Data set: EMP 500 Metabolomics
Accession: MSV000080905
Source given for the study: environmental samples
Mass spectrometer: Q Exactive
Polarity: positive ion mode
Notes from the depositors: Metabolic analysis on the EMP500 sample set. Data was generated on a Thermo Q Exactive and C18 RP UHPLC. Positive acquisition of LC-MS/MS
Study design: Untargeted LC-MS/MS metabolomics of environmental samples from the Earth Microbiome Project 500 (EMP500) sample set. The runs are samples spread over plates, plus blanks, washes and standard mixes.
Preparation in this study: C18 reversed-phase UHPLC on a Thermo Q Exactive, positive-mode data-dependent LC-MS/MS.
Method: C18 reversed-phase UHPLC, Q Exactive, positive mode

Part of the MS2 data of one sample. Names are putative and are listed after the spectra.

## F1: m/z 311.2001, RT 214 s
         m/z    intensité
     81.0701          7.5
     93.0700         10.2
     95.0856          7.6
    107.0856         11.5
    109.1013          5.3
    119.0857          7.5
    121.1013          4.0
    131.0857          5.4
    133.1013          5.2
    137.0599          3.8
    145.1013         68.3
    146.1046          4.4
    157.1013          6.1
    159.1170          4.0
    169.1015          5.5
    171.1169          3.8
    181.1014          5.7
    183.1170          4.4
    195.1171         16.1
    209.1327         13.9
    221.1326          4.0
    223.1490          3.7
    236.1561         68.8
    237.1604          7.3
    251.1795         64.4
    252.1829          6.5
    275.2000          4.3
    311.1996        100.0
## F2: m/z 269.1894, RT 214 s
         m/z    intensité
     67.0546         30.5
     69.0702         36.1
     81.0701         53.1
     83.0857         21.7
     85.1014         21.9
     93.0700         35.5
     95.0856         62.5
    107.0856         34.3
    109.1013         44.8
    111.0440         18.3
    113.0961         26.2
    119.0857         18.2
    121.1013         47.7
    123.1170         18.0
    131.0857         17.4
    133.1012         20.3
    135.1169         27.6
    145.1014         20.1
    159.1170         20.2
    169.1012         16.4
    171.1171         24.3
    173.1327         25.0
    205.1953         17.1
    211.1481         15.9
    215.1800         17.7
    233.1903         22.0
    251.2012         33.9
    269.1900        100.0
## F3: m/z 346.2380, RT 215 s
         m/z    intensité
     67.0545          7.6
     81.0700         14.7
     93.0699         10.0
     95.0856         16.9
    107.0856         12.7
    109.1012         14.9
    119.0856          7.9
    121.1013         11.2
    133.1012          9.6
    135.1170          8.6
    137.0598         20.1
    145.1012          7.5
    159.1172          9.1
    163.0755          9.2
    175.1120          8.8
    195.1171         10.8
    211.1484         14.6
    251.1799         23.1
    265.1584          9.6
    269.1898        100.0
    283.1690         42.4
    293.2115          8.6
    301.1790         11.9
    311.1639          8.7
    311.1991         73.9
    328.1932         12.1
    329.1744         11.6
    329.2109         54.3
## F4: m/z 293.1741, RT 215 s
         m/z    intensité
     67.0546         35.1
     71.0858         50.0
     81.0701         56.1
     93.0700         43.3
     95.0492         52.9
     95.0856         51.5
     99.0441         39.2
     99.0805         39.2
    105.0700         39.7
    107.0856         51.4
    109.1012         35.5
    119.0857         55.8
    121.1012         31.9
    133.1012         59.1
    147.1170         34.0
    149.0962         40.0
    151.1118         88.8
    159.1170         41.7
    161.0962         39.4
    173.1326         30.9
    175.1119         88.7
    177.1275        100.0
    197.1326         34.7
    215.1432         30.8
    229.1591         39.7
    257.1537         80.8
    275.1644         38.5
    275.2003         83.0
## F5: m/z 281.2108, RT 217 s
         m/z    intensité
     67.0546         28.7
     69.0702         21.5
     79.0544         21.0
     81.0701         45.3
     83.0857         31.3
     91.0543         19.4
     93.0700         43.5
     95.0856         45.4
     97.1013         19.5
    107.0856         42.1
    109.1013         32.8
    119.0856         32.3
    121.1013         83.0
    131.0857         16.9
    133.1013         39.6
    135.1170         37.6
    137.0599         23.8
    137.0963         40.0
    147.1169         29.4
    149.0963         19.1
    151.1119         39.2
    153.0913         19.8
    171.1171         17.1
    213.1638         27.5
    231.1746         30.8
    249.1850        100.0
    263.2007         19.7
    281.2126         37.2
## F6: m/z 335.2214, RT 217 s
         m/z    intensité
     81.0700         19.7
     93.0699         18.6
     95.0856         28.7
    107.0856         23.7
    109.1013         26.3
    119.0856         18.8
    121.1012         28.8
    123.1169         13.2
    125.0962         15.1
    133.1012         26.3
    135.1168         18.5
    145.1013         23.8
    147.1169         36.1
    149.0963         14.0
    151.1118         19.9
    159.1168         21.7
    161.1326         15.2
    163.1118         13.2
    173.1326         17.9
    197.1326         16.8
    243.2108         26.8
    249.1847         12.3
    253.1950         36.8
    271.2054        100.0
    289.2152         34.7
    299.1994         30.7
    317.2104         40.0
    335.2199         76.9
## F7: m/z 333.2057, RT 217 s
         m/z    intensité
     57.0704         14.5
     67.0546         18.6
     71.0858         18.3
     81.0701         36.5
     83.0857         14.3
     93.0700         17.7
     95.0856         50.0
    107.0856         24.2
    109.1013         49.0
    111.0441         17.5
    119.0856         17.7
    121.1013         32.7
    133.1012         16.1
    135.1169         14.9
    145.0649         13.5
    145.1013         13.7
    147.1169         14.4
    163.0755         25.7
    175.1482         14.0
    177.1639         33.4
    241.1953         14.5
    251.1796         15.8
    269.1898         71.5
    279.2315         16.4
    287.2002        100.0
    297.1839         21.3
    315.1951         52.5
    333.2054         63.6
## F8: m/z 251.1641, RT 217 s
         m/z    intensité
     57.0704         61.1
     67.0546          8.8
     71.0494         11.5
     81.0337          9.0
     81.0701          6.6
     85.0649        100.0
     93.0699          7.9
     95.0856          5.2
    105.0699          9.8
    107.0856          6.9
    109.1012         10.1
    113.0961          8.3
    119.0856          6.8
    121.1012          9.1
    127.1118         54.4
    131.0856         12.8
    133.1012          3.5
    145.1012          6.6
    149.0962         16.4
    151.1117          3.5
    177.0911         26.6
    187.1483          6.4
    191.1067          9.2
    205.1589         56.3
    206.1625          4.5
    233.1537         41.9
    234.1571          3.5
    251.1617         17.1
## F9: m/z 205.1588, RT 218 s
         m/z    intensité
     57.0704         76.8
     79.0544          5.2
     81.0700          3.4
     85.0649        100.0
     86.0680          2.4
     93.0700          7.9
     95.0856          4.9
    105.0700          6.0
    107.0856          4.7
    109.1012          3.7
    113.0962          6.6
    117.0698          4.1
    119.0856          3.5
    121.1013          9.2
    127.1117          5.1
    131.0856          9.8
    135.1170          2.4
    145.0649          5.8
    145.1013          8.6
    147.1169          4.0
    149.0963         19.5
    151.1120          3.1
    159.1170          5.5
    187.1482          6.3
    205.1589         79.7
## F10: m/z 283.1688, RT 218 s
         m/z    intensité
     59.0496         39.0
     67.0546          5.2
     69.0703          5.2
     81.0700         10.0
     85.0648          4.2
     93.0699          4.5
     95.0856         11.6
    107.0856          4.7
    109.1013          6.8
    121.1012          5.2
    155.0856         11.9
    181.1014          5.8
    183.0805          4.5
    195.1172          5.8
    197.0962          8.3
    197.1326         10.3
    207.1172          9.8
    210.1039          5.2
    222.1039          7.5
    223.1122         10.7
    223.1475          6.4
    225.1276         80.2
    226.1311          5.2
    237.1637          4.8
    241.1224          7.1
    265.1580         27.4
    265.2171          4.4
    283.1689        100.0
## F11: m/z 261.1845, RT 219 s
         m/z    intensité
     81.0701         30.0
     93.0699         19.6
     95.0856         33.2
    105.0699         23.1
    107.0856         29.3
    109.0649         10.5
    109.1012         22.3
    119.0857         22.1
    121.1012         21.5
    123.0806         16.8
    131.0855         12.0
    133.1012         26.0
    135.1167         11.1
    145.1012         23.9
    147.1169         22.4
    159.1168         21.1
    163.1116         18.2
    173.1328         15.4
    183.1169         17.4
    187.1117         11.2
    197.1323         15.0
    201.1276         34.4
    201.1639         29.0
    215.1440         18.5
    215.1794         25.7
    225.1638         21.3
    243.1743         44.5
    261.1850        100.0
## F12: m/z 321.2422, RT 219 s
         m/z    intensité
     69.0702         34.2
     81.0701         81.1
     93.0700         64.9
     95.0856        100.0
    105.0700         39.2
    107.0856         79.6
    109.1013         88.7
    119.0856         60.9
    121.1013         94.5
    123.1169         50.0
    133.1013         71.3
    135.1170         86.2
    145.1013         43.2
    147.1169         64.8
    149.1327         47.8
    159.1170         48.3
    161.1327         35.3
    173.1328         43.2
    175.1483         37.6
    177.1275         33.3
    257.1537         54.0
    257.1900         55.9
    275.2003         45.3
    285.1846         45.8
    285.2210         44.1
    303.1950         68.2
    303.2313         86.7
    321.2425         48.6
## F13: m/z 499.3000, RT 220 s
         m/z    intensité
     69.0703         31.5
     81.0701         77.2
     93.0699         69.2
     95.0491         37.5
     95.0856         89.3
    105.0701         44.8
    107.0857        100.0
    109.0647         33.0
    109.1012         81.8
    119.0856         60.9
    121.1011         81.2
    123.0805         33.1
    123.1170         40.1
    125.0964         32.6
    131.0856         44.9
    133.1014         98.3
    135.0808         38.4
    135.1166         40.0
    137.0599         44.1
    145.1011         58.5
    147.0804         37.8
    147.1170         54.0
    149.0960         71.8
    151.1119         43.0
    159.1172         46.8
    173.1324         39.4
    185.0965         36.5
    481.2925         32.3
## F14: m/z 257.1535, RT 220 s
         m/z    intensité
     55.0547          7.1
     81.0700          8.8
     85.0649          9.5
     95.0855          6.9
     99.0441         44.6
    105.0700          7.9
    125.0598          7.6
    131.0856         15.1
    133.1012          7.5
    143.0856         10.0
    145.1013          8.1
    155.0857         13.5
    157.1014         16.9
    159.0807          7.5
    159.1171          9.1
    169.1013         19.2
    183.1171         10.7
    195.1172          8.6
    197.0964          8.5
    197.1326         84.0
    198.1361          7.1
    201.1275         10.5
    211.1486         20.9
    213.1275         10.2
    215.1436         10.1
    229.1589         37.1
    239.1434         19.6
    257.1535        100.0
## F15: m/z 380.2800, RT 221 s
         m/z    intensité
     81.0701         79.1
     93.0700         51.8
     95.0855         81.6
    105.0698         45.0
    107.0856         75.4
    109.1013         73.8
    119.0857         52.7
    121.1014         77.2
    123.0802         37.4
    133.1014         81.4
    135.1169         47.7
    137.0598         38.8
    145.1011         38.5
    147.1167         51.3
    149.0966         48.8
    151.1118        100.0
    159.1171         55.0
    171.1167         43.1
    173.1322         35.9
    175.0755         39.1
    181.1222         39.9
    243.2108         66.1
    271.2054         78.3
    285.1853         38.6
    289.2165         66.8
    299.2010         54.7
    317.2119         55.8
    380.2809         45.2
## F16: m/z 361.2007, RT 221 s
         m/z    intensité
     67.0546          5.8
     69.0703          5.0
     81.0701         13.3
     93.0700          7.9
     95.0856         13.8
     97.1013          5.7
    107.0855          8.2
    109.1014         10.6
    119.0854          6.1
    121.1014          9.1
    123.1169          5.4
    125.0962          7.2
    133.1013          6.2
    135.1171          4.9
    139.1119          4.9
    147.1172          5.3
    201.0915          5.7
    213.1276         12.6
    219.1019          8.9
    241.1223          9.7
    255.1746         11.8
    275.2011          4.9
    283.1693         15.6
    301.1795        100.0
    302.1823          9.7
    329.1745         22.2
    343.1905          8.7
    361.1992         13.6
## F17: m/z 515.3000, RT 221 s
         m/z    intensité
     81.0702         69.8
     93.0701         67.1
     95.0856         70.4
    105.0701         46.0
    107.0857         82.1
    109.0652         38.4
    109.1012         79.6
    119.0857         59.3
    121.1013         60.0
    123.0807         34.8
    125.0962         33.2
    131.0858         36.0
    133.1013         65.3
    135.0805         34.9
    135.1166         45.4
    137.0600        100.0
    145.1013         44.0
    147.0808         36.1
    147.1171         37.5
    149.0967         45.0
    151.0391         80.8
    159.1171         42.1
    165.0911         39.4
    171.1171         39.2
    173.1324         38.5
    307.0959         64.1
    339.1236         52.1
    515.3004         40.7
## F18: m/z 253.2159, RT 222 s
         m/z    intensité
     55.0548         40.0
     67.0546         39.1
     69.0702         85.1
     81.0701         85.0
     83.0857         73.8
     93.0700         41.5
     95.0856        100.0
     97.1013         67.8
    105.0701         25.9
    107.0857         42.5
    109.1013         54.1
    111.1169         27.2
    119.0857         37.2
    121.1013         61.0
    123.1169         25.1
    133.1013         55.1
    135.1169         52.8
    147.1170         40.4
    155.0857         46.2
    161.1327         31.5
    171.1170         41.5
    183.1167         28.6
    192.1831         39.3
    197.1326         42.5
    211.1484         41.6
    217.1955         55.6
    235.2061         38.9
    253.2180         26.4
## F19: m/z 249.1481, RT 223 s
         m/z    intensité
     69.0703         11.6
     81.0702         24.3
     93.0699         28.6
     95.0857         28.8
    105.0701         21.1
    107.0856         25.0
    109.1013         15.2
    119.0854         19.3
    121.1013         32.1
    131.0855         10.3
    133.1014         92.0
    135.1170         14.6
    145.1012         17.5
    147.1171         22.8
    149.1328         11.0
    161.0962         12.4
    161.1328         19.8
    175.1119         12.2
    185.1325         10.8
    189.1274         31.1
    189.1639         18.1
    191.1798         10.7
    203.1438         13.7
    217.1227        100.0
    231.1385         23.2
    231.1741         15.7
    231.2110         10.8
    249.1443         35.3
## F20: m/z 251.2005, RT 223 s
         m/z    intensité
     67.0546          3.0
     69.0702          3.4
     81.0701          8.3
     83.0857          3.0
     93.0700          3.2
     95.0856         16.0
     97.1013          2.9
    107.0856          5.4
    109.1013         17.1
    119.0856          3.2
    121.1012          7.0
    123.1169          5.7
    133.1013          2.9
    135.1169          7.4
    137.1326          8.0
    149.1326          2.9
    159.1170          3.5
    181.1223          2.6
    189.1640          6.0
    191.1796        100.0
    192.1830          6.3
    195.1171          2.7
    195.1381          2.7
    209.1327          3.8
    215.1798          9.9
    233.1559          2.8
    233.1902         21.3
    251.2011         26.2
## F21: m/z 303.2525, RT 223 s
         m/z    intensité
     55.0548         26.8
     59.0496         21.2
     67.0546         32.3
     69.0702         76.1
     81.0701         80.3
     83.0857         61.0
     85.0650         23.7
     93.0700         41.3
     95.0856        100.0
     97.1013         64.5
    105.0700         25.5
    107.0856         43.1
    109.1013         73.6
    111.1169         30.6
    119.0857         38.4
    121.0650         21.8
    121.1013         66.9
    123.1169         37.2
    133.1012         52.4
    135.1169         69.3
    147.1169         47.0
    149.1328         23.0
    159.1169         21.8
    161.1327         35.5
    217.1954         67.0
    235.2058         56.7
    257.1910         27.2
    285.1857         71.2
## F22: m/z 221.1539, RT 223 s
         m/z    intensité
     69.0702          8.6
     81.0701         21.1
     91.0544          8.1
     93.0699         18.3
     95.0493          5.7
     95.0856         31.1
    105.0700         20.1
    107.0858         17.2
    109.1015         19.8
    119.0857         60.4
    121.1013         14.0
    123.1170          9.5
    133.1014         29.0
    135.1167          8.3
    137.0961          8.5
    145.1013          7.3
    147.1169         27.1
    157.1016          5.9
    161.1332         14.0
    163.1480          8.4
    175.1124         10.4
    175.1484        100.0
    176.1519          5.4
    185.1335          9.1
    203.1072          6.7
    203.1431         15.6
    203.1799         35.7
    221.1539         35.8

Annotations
F1 (311.2001): The ion is C21H27O2+. Confidence 1.00.
Candidates, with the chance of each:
- Methyl 7,15-dihydroxydehydroabietate, COC(=O)C1(C)CCCC2(C)c3ccc(C(C)(C)O)cc3C(O)CC12 as [M+H-2H2O]+: 0.20
- COC(=O)C1(C)CCCC2(C)C1=CC(O)c1cc(C(C)C)ccc12 as [M+H-H2O]+: 0.17
- other: 0.63
Peak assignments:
- m/z 81.0701 C6H9+
- m/z 93.0700 C7H9+
- m/z 95.0856 C7H11+
- m/z 107.0856 C8H11+
- m/z 109.1013 C8H13+
- m/z 119.0857 C9H11+
- m/z 137.0599 C8H9O2+
- m/z 157.1013 C12H13+
- m/z 169.1015 C13H13+
- m/z 171.1169 C13H15+
- m/z 181.1014 C14H13+
- m/z 183.1170 C14H15+
- m/z 195.1171 C15H15+
- m/z 209.1327 C16H17+
- m/z 221.1326 C17H17+ (C4H10O2 lost)
- m/z 223.1490 C17H19+ (C4H8O2 lost)
- m/z 236.1561 C18H20+•
- m/z 251.1795 C19H23+ (C2H4O2 lost)
- m/z 311.1996 precursor
F2 (269.1894): The ion is C19H25O+. Possibly an in-source product of F3.
Peak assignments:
- m/z 67.0546 C5H7+
- m/z 69.0702 C5H9+
- m/z 81.0701 C6H9+
- m/z 83.0857 C6H11+
- m/z 85.1014 C6H13+
- m/z 93.0700 C7H9+
- m/z 95.0856 C7H11+
- m/z 107.0856 C8H11+
- m/z 109.1013 C8H13+
- m/z 113.0961 C7H13O+
- m/z 119.0857 C9H11+
- m/z 123.1170 C9H15+
- m/z 135.1169 C10H15+
- m/z 169.1012 C13H13+
- m/z 171.1171 C13H15+ (C6H10O lost)
- m/z 173.1327 C13H17+ (C6H8O lost)
- m/z 211.1481 C16H19+ (C3H6O lost)
- m/z 215.1800 C16H23+ (C3H2O lost)
- m/z 269.1900 precursor
F3 (346.2380): The ion is C21H32NO3+. Confidence 0.96.
Peak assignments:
- m/z 67.0545 C5H7+
- m/z 81.0700 C6H9+
- m/z 93.0699 C7H9+
- m/z 95.0856 C7H11+
- m/z 107.0856 C8H11+
- m/z 109.1012 C8H13+
- m/z 119.0856 C9H11+
- m/z 135.1170 C10H15+
- m/z 137.0598 C8H9O2+
- m/z 163.0755 C10H11O2+
- m/z 175.1120 C12H15O+
- m/z 211.1484 C16H19+
- m/z 251.1799 C19H23+ (C2H9NO3 lost)
- m/z 265.1584 C19H21O+ (C2H11NO2 lost)
- m/z 269.1898 C19H25O+ (C2H7NO2 lost)
- m/z 283.1690 C19H23O2+ (C2H9NO lost)
- m/z 293.2115 C18H29O3+ (C3H3N lost)
- m/z 301.1790 C19H25O3+ (C2H7N lost)
- m/z 311.1991 C21H27O2+ (H2O + NH3 lost)
- m/z 329.2109 C21H29O3+ (NH3 lost)
F4 (293.1741): The ion is C17H25O4+.
Peak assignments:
- m/z 67.0546 C5H7+
- m/z 71.0858 C5H11+
- m/z 81.0701 C6H9+
- m/z 93.0700 C7H9+
- m/z 95.0492 C6H7O+
- m/z 95.0856 C7H11+
- m/z 99.0441 C5H7O2+
- m/z 99.0805 C6H11O+
- m/z 105.0700 C8H9+
- m/z 107.0856 C8H11+
- m/z 109.1012 C8H13+
- m/z 119.0857 C9H11+
- m/z 149.0962 C10H13O+
- m/z 151.1118 C10H15O+
- m/z 161.0962 C11H13O+
- m/z 173.1326 C13H17+
- m/z 175.1119 C12H15O+
- m/z 177.1275 C12H17O+
- m/z 197.1326 C15H17+ (C2H8O4 lost)
- m/z 215.1432 C15H19O+ (C2H6O3 lost)
- m/z 229.1591 C16H21O+ (CH2O2 + H2O lost)
- m/z 257.1537 C17H21O2+ (2 H2O lost)
- m/z 275.1644 C17H23O3+ (H2O lost)
F5 (281.2108): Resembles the [M+H]+ spectrum of FA 18:3;O (m/z 295.2268); the precursor differs by -CH2. Ion C17H29O3+, neutral C17H28O3. Treat the relationship as a lead only.
Peak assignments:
- m/z 67.0546 C5H7+
- m/z 69.0702 C5H9+
- m/z 79.0544 C6H7+
- m/z 81.0701 C6H9+
- m/z 83.0857 C6H11+
- m/z 91.0543 C7H7+
- m/z 93.0700 C7H9+
- m/z 95.0856 C7H11+
- m/z 97.1013 C7H13+
- m/z 107.0856 C8H11+
- m/z 109.1013 C8H13+
- m/z 119.0856 C9H11+
- m/z 135.1170 C10H15+
- m/z 137.0963 C9H13O+
- m/z 149.0963 C10H13O+
- m/z 151.1119 C10H15O+
- m/z 263.2007 C17H27O2+ (H2O lost)
- m/z 281.2126 precursor
F6 (335.2214): Ion C20H31O4+, likely [M+H]+ of C20H30O4; structure open.
Candidates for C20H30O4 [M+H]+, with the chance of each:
- Agathic acid, C=C1CCC2C(C)(C(=O)O)CCCC2(C)C1CCC(C)=CC(=O)O: 0.17
- C=CC1(C)CC(O)C2(CCC3C(C)(C(=O)O)CCCC3(C)C2=O)C1: 0.11
- CC1(C(=O)O)CCCC2(C)C3CCC4CC3(CCC12)CC4C(=O)O: 0.07
- other: 0.65
Peak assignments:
- m/z 81.0700 C6H9+
- m/z 93.0699 C7H9+
- m/z 95.0856 C7H11+
- m/z 107.0856 C8H11+
- m/z 109.1013 C8H13+
- m/z 119.0856 C9H11+
- m/z 123.1169 C9H15+
- m/z 125.0962 C8H13O+
- m/z 135.1168 C10H15+
- m/z 149.0963 C10H13O+
- m/z 151.1118 C10H15O+
- m/z 161.1326 C12H17+
- m/z 163.1118 C11H15O+
- m/z 173.1326 C13H17+
- m/z 243.2108 C18H27+ (C2H4O4 lost)
- m/z 249.1847 C16H25O2+ (C4H6O2 lost)
- m/z 253.1950 C19H25+ (CH6O4 lost)
- m/z 271.2054 C19H27O+ (CH2O2 + H2O lost)
- m/z 289.2152 C19H29O2+ (CH2O2 lost)
- m/z 299.1994 C20H27O2+ (2 H2O lost)
- m/z 317.2104 C20H29O3+ (H2O lost)
- m/z 335.2199 precursor
F7 (333.2057): The ion is C20H29O4+.
Peak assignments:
- m/z 57.0704 C4H9+
- m/z 67.0546 C5H7+
- m/z 71.0858 C5H11+
- m/z 81.0701 C6H9+
- m/z 83.0857 C6H11+
- m/z 93.0700 C7H9+
- m/z 95.0856 C7H11+
- m/z 107.0856 C8H11+
- m/z 109.1013 C8H13+
- m/z 111.0441 C6H7O2+
- m/z 119.0856 C9H11+
- m/z 135.1169 C10H15+
- m/z 145.0649 C10H9O+
- m/z 163.0755 C10H11O2+
- m/z 175.1482 C13H19+
- m/z 177.1639 C13H21+
- m/z 241.1953 C18H25+ (C2H4O4 lost)
- m/z 251.1796 C19H23+ (CH6O4 lost)
- m/z 269.1898 C19H25O+ (CH2O2 + H2O lost)
- m/z 287.2002 C19H27O2+ (CH2O2 lost)
- m/z 297.1839 C20H25O2+ (2 H2O lost)
- m/z 315.1951 C20H27O3+ (H2O lost)
- m/z 333.2054 precursor
F8 (251.1641): Ion C15H23O3+, likely [M+H]+ of C15H22O3; structure open. Confidence 0.85.
Peak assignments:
- m/z 57.0704 C4H9+
- m/z 67.0546 C5H7+
- m/z 71.0494 C4H7O+
- m/z 81.0337 C5H5O+
- m/z 81.0701 C6H9+
- m/z 85.0649 C5H9O+
- m/z 93.0699 C7H9+
- m/z 95.0856 C7H11+
- m/z 105.0699 C8H9+
- m/z 107.0856 C8H11+
- m/z 109.1012 C8H13+
- m/z 113.0961 C7H13O+
- m/z 119.0856 C9H11+
- m/z 127.1118 C8H15O+
- m/z 149.0962 C10H13O+
- m/z 177.0911 C11H13O2+ (C4H10O lost)
- m/z 187.1483 C14H19+ (CH2O2 + H2O lost)
- m/z 191.1067 C12H15O2+ (C3H8O lost)
- m/z 205.1589 C14H21O+ (CH2O2 lost)
- m/z 233.1537 C15H21O2+ (H2O lost)
- m/z 251.1617 precursor
F9 (205.1588): The ion is C14H21O+. Confidence 1.00. Possibly an in-source product of F8.
Peak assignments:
- m/z 57.0704 C4H9+
- m/z 79.0544 C6H7+
- m/z 85.0649 C5H9O+
- m/z 93.0700 C7H9+
- m/z 95.0856 C7H11+
- m/z 105.0700 C8H9+
- m/z 107.0856 C8H11+ (C6H10O lost)
- m/z 113.0962 C7H13O+ (C7H8 lost)
- m/z 117.0698 C9H9+ (C5H12O lost)
- m/z 127.1117 C8H15O+ (C6H6 lost)
- m/z 149.0963 C10H13O+ (C4H8 lost)
- m/z 187.1482 C14H19+ (H2O lost)
- m/z 205.1589 precursor
F10 (283.1688): The ion is C19H23O2+. Confidence 1.00. Possibly an in-source product of F16.
Peak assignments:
- m/z 59.0496 C3H7O+
- m/z 67.0546 C5H7+
- m/z 69.0703 C5H9+
- m/z 81.0700 C6H9+
- m/z 85.0648 C5H9O+
- m/z 93.0699 C7H9+
- m/z 95.0856 C7H11+
- m/z 107.0856 C8H11+
- m/z 109.1013 C8H13+
- m/z 155.0856 C12H11+
- m/z 181.1014 C14H13+
- m/z 183.0805 C13H11O+
- m/z 195.1172 C15H15+ (C4H8O2 lost)
- m/z 197.0962 C14H13O+ (C5H10O lost)
- m/z 197.1326 C15H17+ (C4H6O2 lost)
- m/z 207.1172 C16H15+ (C3H8O2 lost)
- m/z 223.1122 C16H15O+ (C3H8O lost)
- m/z 223.1475 C17H19+ (C2H4O2 lost)
- m/z 225.1276 C16H17O+ (C3H6O lost)
- m/z 237.1637 C18H21+ (CH2O2 lost)
- m/z 241.1224 C16H17O2+ (C3H6 lost)
- m/z 265.1580 C19H21O+ (H2O lost)
- m/z 283.1689 precursor
F11 (261.1845): The ion is C17H25O2+. Confidence 1.00.
Peak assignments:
- m/z 81.0701 C6H9+
- m/z 93.0699 C7H9+
- m/z 95.0856 C7H11+
- m/z 105.0699 C8H9+
- m/z 107.0856 C8H11+
- m/z 109.0649 C7H9O+
- m/z 109.1012 C8H13+
- m/z 119.0857 C9H11+
- m/z 123.0806 C8H11O+
- m/z 135.1167 C10H15+
- m/z 163.1116 C11H15O+ (C6H10O lost)
- m/z 173.1328 C13H17+ (C4H8O2 lost)
- m/z 183.1169 C14H15+ (C3H10O2 lost)
- m/z 187.1117 C13H15O+ (C4H10O lost)
- m/z 197.1323 C15H17+ (C2H8O2 lost)
- m/z 201.1276 C14H17O+ (C3H8O lost)
- m/z 201.1639 C15H21+ (C2H4O2 lost)
- m/z 215.1440 C15H19O+ (C2H6O lost)
- m/z 215.1794 C16H23+ (CH2O2 lost)
- m/z 225.1638 C17H21+ (2 H2O lost)
- m/z 243.1743 C17H23O+ (H2O lost)
- m/z 261.1850 precursor
F12 (321.2422): Ion C20H33O3+, likely [M+H]+ of C20H32O3; structure open. Likely class: Prenol lipids.
Peak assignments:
- m/z 69.0702 C5H9+
- m/z 81.0701 C6H9+
- m/z 93.0700 C7H9+
- m/z 95.0856 C7H11+
- m/z 105.0700 C8H9+
- m/z 107.0856 C8H11+
- m/z 109.1013 C8H13+
- m/z 119.0856 C9H11+
- m/z 123.1169 C9H15+
- m/z 135.1170 C10H15+
- m/z 149.1327 C11H17+
- m/z 161.1327 C12H17+
- m/z 173.1328 C13H17+
- m/z 175.1483 C13H19+
- m/z 177.1275 C12H17O+
- m/z 257.1900 C18H25O+ (C2H8O2 lost)
- m/z 275.2003 C18H27O2+ (C2H6O lost)
- m/z 285.2210 C20H29O+ (2 H2O lost)
- m/z 303.2313 C20H31O2+ (H2O lost)
- m/z 321.2425 precursor
F13 (499.3000): Best ion formula, uncertain: C28H44NaO6+. Another ion of the same compound would help confirm this.
Peak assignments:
- m/z 69.0703 C5H9+
- m/z 81.0701 C6H9+
- m/z 93.0699 C7H9+
- m/z 95.0491 C6H7O+
- m/z 95.0856 C7H11+
- m/z 105.0701 C8H9+
- m/z 107.0857 C8H11+
- m/z 109.0647 C7H9O+
- m/z 109.1012 C8H13+
- m/z 119.0856 C9H11+
- m/z 123.0805 C8H11O+
- m/z 123.1170 C9H15+
- m/z 125.0964 C8H13O+
- m/z 135.0808 C9H11O+
- m/z 135.1166 C10H15+
- m/z 137.0599 C8H9O2+
- m/z 147.0804 C10H11O+
- m/z 149.0960 C10H13O+
- m/z 151.1119 C10H15O+
- m/z 173.1324 C13H17+
- m/z 185.0965 C13H13O+
- m/z 481.2925 C28H42NaO5+ (H2O lost)
F14 (257.1535): The ion is C17H21O2+. Confidence 1.00. May be an in-source fragment of F12.
Peak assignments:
- m/z 55.0547 C4H7+
- m/z 81.0700 C6H9+
- m/z 85.0649 C5H9O+
- m/z 95.0855 C7H11+
- m/z 99.0441 C5H7O2+
- m/z 105.0700 C8H9+
- m/z 125.0598 C7H9O2+
- m/z 143.0856 C11H11+
- m/z 155.0857 C12H11+
- m/z 157.1014 C12H13+
- m/z 159.0807 C11H11O+ (C6H10O lost)
- m/z 169.1013 C13H13+ (C4H8O2 lost)
- m/z 183.1171 C14H15+ (C3H6O2 lost)
- m/z 195.1172 C15H15+ (C2H6O2 lost)
- m/z 197.0964 C14H13O+ (C3H8O lost)
- m/z 197.1326 C15H17+ (C2H4O2 lost)
- m/z 201.1275 C14H17O+ (C3H4O lost)
- m/z 211.1486 C16H19+ (CH2O2 lost)
- m/z 213.1275 C15H17O+ (C2H4O lost)
- m/z 215.1436 C15H19O+ (C2H2O lost)
- m/z 229.1589 C16H21O+ (CO lost)
- m/z 239.1434 C17H19O+ (H2O lost)
- m/z 257.1535 precursor
F15 (380.2800): The ion is C22H38NO4+. Confidence 0.98.
Peak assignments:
- m/z 81.0701 C6H9+
- m/z 93.0700 C7H9+
- m/z 95.0855 C7H11+
- m/z 105.0698 C8H9+
- m/z 107.0856 C8H11+
- m/z 109.1013 C8H13+
- m/z 119.0857 C9H11+
- m/z 123.0802 C8H11O+
- m/z 135.1169 C10H15+
- m/z 137.0598 C8H9O2+
- m/z 149.0966 C10H13O+
- m/z 151.1118 C10H15O+
- m/z 171.1167 C13H15+
- m/z 173.1322 C13H17+
- m/z 175.0755 C11H11O2+
- m/z 181.1222 C11H17O2+
- m/z 243.2108 C18H27+
- m/z 271.2054 C19H27O+
- m/z 285.1853 C19H25O2+ (C3H13NO2 lost)
- m/z 289.2165 C19H29O2+ (C3H9NO2 lost)
- m/z 299.2010 C20H27O2+ (C2H11NO2 lost)
- m/z 317.2119 C20H29O3+ (C2H9NO lost)
- m/z 380.2809 precursor
F16 (361.2007): The ion is C21H29O5+. Likely class: Prenol lipids.
Peak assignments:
- m/z 67.0546 C5H7+
- m/z 69.0703 C5H9+
- m/z 81.0701 C6H9+
- m/z 93.0700 C7H9+
- m/z 95.0856 C7H11+
- m/z 97.1013 C7H13+
- m/z 107.0855 C8H11+
- m/z 109.1014 C8H13+
- m/z 119.0854 C9H11+
- m/z 123.1169 C9H15+
- m/z 125.0962 C8H13O+
- m/z 135.1171 C10H15+
- m/z 139.1119 C9H15O+
- m/z 201.0915 C13H13O2+
- m/z 213.1276 C15H17O+
- m/z 219.1019 C13H15O3+
- m/z 241.1223 C16H17O2+
- m/z 255.1746 C18H23O+
- m/z 275.2011 C18H27O2+ (C3H2O3 lost)
- m/z 283.1693 C19H23O2+ (C2H6O3 lost)
- m/z 301.1795 C19H25O3+ (C2H4O2 lost)
- m/z 329.1745 C20H25O4+ (CH4O lost)
- m/z 343.1905 C21H27O4+ (H2O lost)
- m/z 361.1992 precursor
F17 (515.3000): The ion is C30H43O7+. Confidence 0.94.
Peak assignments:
- m/z 81.0702 C6H9+
- m/z 93.0701 C7H9+
- m/z 95.0856 C7H11+
- m/z 105.0701 C8H9+
- m/z 107.0857 C8H11+
- m/z 109.0652 C7H9O+
- m/z 109.1012 C8H13+
- m/z 119.0857 C9H11+
- m/z 123.0807 C8H11O+
- m/z 125.0962 C8H13O+
- m/z 135.0805 C9H11O+
- m/z 135.1166 C10H15+
- m/z 137.0600 C8H9O2+
- m/z 147.0808 C10H11O+
- m/z 149.0967 C10H13O+
- m/z 151.0391 C8H7O3+
- m/z 165.0911 C10H13O2+
- m/z 171.1171 C13H15+
- m/z 173.1324 C13H17+
- m/z 515.3004 precursor
F18 (253.2159): The ion is C16H29O2+. Likely class: Fatty Acyls.
Peak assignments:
- m/z 55.0548 C4H7+
- m/z 67.0546 C5H7+
- m/z 69.0702 C5H9+
- m/z 81.0701 C6H9+
- m/z 83.0857 C6H11+
- m/z 93.0700 C7H9+
- m/z 95.0856 C7H11+
- m/z 97.1013 C7H13+
- m/z 105.0701 C8H9+
- m/z 107.0857 C8H11+
- m/z 109.1013 C8H13+
- m/z 111.1169 C8H15+
- m/z 119.0857 C9H11+
- m/z 123.1169 C9H15+
- m/z 135.1169 C10H15+
- m/z 217.1955 C16H25+ (2 H2O lost)
- m/z 235.2061 C16H27O+ (H2O lost)
- m/z 253.2180 precursor
F19 (249.1481): The ion is C15H21O3+. Confidence 1.00.
Peak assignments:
- m/z 69.0703 C5H9+
- m/z 81.0702 C6H9+
- m/z 93.0699 C7H9+
- m/z 95.0857 C7H11+
- m/z 105.0701 C8H9+
- m/z 107.0856 C8H11+
- m/z 109.1013 C8H13+
- m/z 119.0854 C9H11+
- m/z 135.1170 C10H15+
- m/z 149.1328 C11H17+
- m/z 161.0962 C11H13O+ (C4H8O2 lost)
- m/z 161.1328 C12H17+ (C3H4O3 lost)
- m/z 175.1119 C12H15O+ (C3H6O2 lost)
- m/z 185.1325 C14H17+ (CH2O2 + H2O lost)
- m/z 189.1274 C13H17O+ (C2H4O2 lost)
- m/z 203.1438 C14H19O+ (CH2O2 lost)
- m/z 217.1227 C14H17O2+ (CH4O lost)
- m/z 231.1385 C15H19O2+ (H2O lost)
F20 (251.2005): Ion C16H27O2+, likely [M+H]+ of C16H26O2; structure open. Confidence 0.98.
Candidates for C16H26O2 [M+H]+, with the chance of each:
- Sclareolide, CC1(C)CCCC2(C)C1CCC1(C)OC(=O)CC12: 0.23
- other: 0.77
Peak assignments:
- m/z 81.0701 C6H9+
- m/z 95.0856 C7H11+
- m/z 107.0856 C8H11+
- m/z 109.1013 C8H13+
- m/z 123.1169 C9H15+
- m/z 135.1169 C10H15+
- m/z 137.1326 C10H17+
- m/z 189.1640 C14H21+ (C2H6O2 lost)
- m/z 191.1796 C14H23+ (C2H4O2 lost)
- m/z 215.1798 C16H23+ (2 H2O lost)
- m/z 233.1902 C16H25O+ (H2O lost)
- m/z 251.2011 precursor
F21 (303.2525): Ion C17H35O4+, likely [M+H]+ of C17H34O4; structure open.
Peak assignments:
- m/z 55.0548 C4H7+
- m/z 59.0496 C3H7O+
- m/z 67.0546 C5H7+
- m/z 69.0702 C5H9+
- m/z 81.0701 C6H9+
- m/z 83.0857 C6H11+
- m/z 85.0650 C5H9O+
- m/z 93.0700 C7H9+
- m/z 95.0856 C7H11+
- m/z 97.1013 C7H13+
- m/z 105.0700 C8H9+
- m/z 107.0856 C8H11+
- m/z 109.1013 C8H13+
- m/z 111.1169 C8H15+
- m/z 119.0857 C9H11+
- m/z 121.0650 C8H9O+
- m/z 123.1169 C9H15+
- m/z 135.1169 C10H15+
- m/z 149.1328 C11H17+
- m/z 161.1327 C12H17+
- m/z 217.1954 C16H25+ (CH10O4 lost)
- m/z 235.2058 C16H27O+ (CH8O3 lost)
F22 (221.1539): The ion is C14H21O2+. Confidence 1.00.
Peak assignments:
- m/z 69.0702 C5H9+
- m/z 81.0701 C6H9+
- m/z 91.0544 C7H7+
- m/z 93.0699 C7H9+
- m/z 95.0493 C6H7O+
- m/z 95.0856 C7H11+
- m/z 105.0700 C8H9+
- m/z 107.0858 C8H11+
- m/z 109.1015 C8H13+
- m/z 119.0857 C9H11+
- m/z 123.1170 C9H15+ (C5H6O2 lost)
- m/z 135.1167 C10H15+ (C4H6O2 lost)
- m/z 137.0961 C9H13O+ (C5H8O lost)
- m/z 157.1016 C12H13+ (C2H8O2 lost)
- m/z 161.1332 C12H17+ (C2H4O2 lost)
- m/z 163.1480 C12H19+ (C2H2O2 lost)
- m/z 175.1124 C12H15O+ (C2H6O lost)
- m/z 175.1484 C13H19+ (CH2O2 lost)
- m/z 185.1335 C14H17+ (2 H2O lost)
- m/z 203.1431 C14H19O+ (H2O lost)
- m/z 221.1539 precursor
